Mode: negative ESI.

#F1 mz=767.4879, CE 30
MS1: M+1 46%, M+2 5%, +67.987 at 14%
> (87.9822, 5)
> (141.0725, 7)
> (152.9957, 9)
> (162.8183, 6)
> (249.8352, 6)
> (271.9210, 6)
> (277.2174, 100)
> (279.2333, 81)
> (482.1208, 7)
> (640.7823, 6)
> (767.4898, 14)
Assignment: Fragments are those of a phosphatidylglycerol (or its isomer BMP). Mass fits PG 18:2_18:3, C42H73O10P, as [M-H]-. Chain lengths come from the fragments; sn-positions and double-bond positions are open. RT 542 s.
Fragment ions: m/z 152.9957 C3H6O5P- | m/z 277.2174 C18H29O2- | m/z 279.2333 C18H31O2- | m/z 767.4898 C42H72O10P- precursor

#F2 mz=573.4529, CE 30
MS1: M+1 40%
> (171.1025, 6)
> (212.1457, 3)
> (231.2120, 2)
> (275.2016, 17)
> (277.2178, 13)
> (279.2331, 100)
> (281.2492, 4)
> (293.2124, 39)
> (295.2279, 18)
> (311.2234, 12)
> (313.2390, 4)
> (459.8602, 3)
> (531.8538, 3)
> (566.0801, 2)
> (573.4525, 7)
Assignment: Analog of *OC(C=CCCCCCC)CCCCCCC(=O)O with * = one 18:2 acyl chain; mass difference +42.0106, +C2H2O. Formula C36H62O5, [M-H]-. Treat the relationship as a lead only. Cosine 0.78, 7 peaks. RT 549 s.
Fragment ions: m/z 231.2120 C17H27- | m/z 275.2016 C18H27O2- | m/z 277.2178 C18H29O2- | m/z 279.2331 C18H31O2- | m/z 293.2124 C18H29O3- | m/z 295.2279 C18H31O3- | m/z 311.2234 C18H31O4- | m/z 573.4525 C36H61O5- precursor

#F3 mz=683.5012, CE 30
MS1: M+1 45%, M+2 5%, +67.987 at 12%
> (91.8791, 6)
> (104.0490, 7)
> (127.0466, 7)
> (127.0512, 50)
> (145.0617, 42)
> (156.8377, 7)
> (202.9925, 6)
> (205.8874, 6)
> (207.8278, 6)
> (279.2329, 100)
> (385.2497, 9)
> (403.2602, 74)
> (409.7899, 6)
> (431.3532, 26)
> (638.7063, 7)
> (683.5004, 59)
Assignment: Ion formula C41H67N2O6-; adduct and structure open. Likely class: Carboxylic acids and derivatives. RT 533 s.
Fragment ions: m/z 127.0512 C5H7N2O2- | m/z 145.0617 C5H9N2O3- | m/z 279.2329 C18H31O2- | m/z 385.2497 C23H33N2O3- | m/z 403.2602 C23H35N2O4- | m/z 431.3532 C28H47O3- | m/z 683.5004 C41H67N2O6- precursor

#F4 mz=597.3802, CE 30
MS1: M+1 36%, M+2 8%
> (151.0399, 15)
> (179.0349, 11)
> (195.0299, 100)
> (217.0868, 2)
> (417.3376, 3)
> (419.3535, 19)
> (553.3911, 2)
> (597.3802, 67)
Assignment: Best ion formula, uncertain: C36H53O7-. Another ion of the same compound would help confirm this. RT 575 s.
Fragment ions: m/z 151.0399 C8H7O3- | m/z 179.0349 C9H7O4- | m/z 195.0299 C9H7O5- | m/z 419.3535 C27H47O3- | m/z 597.3802 C36H53O7- precursor

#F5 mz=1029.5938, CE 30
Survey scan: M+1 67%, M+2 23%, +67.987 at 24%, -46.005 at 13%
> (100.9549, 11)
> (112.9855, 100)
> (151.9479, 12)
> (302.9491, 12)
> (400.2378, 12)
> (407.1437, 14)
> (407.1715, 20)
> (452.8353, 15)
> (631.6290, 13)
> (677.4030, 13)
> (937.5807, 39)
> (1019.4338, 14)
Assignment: Ion formula C58H84F3O12-; adduct and structure open. Likely class: Benzene and substituted derivatives. Another ion of the same compound would help confirm this. RT 518 s.
Fragment ions: m/z 112.9855 C2F3O2- | m/z 400.2378 C26H31F3-•

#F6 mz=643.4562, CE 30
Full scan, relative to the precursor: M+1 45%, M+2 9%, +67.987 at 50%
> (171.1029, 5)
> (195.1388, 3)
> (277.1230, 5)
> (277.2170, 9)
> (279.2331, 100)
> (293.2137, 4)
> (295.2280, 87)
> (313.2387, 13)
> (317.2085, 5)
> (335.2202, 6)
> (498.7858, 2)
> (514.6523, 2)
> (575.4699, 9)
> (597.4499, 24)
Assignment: Ion formula C37H64NaO7-; adduct and structure open. Likely class: Fatty Acyls. Another ion of the same compound would help confirm this. RT 572 s.
Fragment ions: m/z 171.1029 C9H15O3- | m/z 277.1230 C19H17O2- | m/z 277.2170 C18H29O2- | m/z 279.2331 C18H31O2- | m/z 295.2280 C18H31O3- | m/z 313.2387 C18H33O4- | m/z 317.2085 C18H30NaO3- | m/z 335.2202 C18H32NaO4- | m/z 575.4699 C36H63O5- | m/z 597.4499 C36H62NaO5-

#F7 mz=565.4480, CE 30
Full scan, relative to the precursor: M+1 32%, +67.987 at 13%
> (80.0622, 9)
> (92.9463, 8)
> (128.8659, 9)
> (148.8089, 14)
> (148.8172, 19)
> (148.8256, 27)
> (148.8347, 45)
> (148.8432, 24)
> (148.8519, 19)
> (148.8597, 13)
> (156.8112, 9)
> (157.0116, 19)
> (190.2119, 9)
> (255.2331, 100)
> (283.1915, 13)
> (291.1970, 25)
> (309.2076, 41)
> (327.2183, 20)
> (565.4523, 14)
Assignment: Ion formula C34H61O6-; adduct and structure open. RT 549 s.
Fragment ions: m/z 255.2331 C16H31O2- | m/z 283.1915 C16H27O4- | m/z 291.1970 C18H27O3- | m/z 309.2076 C18H29O4- | m/z 327.2183 C18H31O5- | m/z 565.4523 C34H61O6- precursor

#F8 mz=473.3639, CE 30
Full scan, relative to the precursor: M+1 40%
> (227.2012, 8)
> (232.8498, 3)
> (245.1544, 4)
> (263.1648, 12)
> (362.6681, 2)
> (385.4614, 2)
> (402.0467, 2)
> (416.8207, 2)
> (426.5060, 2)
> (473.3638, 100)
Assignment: Ion formula C30H49O4-; adduct and structure open. RT 569 s.
Fragment ions: m/z 227.2012 C14H27O2- | m/z 245.1544 C16H21O2- | m/z 263.1648 C16H23O3- | m/z 473.3638 C30H49O4- precursor

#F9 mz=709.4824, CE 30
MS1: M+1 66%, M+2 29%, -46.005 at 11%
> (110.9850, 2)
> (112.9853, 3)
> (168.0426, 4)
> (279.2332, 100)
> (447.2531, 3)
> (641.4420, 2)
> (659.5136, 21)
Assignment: Ion formula C40H70O8P-; adduct and structure open. Likely class: Glycerophospholipids. RT 601 s.
Fragment ions: m/z 279.2332 C18H31O2-

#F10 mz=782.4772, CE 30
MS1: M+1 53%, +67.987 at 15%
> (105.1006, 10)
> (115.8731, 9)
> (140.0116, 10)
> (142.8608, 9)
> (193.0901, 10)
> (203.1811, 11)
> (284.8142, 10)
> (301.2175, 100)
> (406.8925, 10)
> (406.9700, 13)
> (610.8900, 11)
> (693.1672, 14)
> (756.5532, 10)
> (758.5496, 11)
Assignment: PE 20:5_20:5, C45H70NO8P, [M-H]-; phosphatidylethanolamine by its class-specific fragments. RT 537 s.
Fragment ions: m/z 140.0116 C2H7NO4P- | m/z 203.1811 C15H23- | m/z 301.2175 C20H29O2-

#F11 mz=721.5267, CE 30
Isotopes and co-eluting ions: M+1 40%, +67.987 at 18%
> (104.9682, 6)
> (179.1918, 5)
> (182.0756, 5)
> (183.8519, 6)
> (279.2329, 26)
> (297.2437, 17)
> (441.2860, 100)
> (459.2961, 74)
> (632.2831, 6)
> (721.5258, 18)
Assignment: Best ion formula, uncertain: C42H73O9-. RT 511 s.
Fragment ions: m/z 279.2329 C18H31O2- | m/z 297.2437 C18H33O3- | m/z 441.2860 C24H41O7- | m/z 459.2961 C24H43O8- | m/z 721.5258 C42H73O9- precursor

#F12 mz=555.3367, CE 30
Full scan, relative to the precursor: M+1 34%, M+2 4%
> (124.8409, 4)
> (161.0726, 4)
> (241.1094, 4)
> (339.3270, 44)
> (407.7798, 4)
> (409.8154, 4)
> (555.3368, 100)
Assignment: No annotation. RT 580 s.

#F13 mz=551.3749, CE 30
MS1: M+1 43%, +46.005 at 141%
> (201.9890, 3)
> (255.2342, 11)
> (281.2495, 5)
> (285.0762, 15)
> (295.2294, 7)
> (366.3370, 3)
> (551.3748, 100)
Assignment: Likely formula C35H52O5 ([M-H]-, ion C35H51O5-). RT 583 s.
Fragment ions: m/z 255.2342 C16H31O2- | m/z 281.2495 C18H33O2- | m/z 285.0762 C16H13O5- | m/z 295.2294 C18H31O3- | m/z 551.3748 C35H51O5- precursor

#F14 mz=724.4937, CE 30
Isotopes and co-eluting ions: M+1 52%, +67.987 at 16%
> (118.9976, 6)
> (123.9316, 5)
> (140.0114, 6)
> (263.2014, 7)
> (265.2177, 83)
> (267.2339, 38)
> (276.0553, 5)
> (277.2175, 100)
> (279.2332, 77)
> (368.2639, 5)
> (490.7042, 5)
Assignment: Lipid: PE 35:4 (C40H72NO8P, [M-H]-). RT 604 s.
Fragment ions: m/z 140.0114 C2H7NO4P- | m/z 263.2014 C17H27O2- | m/z 265.2177 C17H29O2- | m/z 267.2339 C17H31O2- | m/z 277.2175 C18H29O2- | m/z 279.2332 C18H31O2-

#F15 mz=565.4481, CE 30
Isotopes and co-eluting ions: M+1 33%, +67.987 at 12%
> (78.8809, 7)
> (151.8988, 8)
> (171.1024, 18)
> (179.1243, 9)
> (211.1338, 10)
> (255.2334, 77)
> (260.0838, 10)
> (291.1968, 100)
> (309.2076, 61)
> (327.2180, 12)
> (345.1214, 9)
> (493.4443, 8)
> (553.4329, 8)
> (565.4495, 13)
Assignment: Ion formula C34H61O6-; adduct and structure open. Likely class: Fatty Acyls. RT 524 s.
Fragment ions: m/z 171.1024 C9H15O3- | m/z 211.1338 C12H19O3- | m/z 255.2334 C16H31O2- | m/z 291.1968 C18H27O3- | m/z 309.2076 C18H29O4- | m/z 327.2180 C18H31O5- | m/z 565.4495 C34H61O6- precursor

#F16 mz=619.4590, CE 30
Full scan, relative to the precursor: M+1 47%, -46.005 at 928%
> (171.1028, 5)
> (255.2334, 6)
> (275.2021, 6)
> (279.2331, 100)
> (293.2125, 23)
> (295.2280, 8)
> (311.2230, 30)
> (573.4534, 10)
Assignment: Ion formula C37H63O7-; adduct and structure open. Likely class: Fatty Acyls. Another ion of the same compound would help confirm this. RT 599 s.
Fragment ions: m/z 171.1028 C9H15O3- | m/z 255.2334 C16H31O2- | m/z 275.2021 C18H27O2- | m/z 279.2331 C18H31O2- | m/z 293.2125 C18H29O3- | m/z 295.2280 C18H31O3- | m/z 311.2230 C18H31O4- | m/z 573.4534 C36H61O5-

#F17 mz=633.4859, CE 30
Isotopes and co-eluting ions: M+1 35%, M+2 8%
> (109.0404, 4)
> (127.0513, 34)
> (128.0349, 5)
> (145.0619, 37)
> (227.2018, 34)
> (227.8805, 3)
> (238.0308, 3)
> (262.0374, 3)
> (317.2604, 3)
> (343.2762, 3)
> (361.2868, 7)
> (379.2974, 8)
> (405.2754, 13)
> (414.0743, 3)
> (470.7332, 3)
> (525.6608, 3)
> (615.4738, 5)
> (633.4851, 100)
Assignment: Ion formula C37H65N2O6-; adduct and structure open. Likely class: Carboxylic acids and derivatives. RT 520 s.
Fragment ions: m/z 109.0404 C5H5N2O- | m/z 127.0513 C5H7N2O2- | m/z 128.0349 C5H6NO3- | m/z 145.0619 C5H9N2O3- | m/z 227.2018 C14H27O2- | m/z 317.2604 C20H33N2O- | m/z 343.2762 C22H35N2O- | m/z 361.2868 C22H37N2O2- | m/z 379.2974 C22H39N2O3- | m/z 405.2754 C23H37N2O4- | m/z 615.4738 C37H63N2O5- | m/z 633.4851 C37H65N2O6- precursor

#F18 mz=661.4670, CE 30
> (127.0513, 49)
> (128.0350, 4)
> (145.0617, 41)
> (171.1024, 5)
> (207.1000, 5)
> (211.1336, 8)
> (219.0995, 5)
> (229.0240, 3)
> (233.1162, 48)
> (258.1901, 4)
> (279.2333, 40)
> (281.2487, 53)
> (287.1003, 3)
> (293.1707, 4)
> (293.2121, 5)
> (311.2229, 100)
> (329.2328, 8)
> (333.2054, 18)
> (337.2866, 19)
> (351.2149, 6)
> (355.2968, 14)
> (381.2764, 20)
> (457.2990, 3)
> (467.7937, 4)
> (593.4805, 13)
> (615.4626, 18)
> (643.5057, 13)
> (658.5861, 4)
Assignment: Ion formula C37H66NaO8-; adduct and structure open. Likely class: Fatty Acyls. Another ion of the same compound would help confirm this. RT 552 s.
Fragment ions: m/z 171.1024 C9H15O3- | m/z 207.1000 C10H16NaO3- | m/z 211.1336 C12H19O3- | m/z 219.0995 C11H16NaO3- | m/z 233.1162 C12H18NaO3- | m/z 279.2333 C18H31O2- | m/z 281.2487 C18H33O2- | m/z 293.2121 C18H29O3- | m/z 311.2229 C18H31O4- | m/z 333.2054 C18H30NaO4- | m/z 351.2149 C18H32NaO5- | m/z 355.2968 C23H40NaO- | m/z 381.2764 C24H38NaO2- | m/z 593.4805 C36H65O6- | m/z 615.4626 C36H64NaO6-

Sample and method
Source: Helicoverpa armigera
Instrument: Thermo Fusion Tribrid Orbitrap
Sample metadata: material: whole larvae; method: negative mode; treatment: artificial diet with rCanPI-7 protease inhibitor; time: mid response (12-24 h); medium: artificial diet; chromatography: Reversed phase; ACQUITY UPLC HSS T3 (100 x 2.1mm,1.8um)
Dataset: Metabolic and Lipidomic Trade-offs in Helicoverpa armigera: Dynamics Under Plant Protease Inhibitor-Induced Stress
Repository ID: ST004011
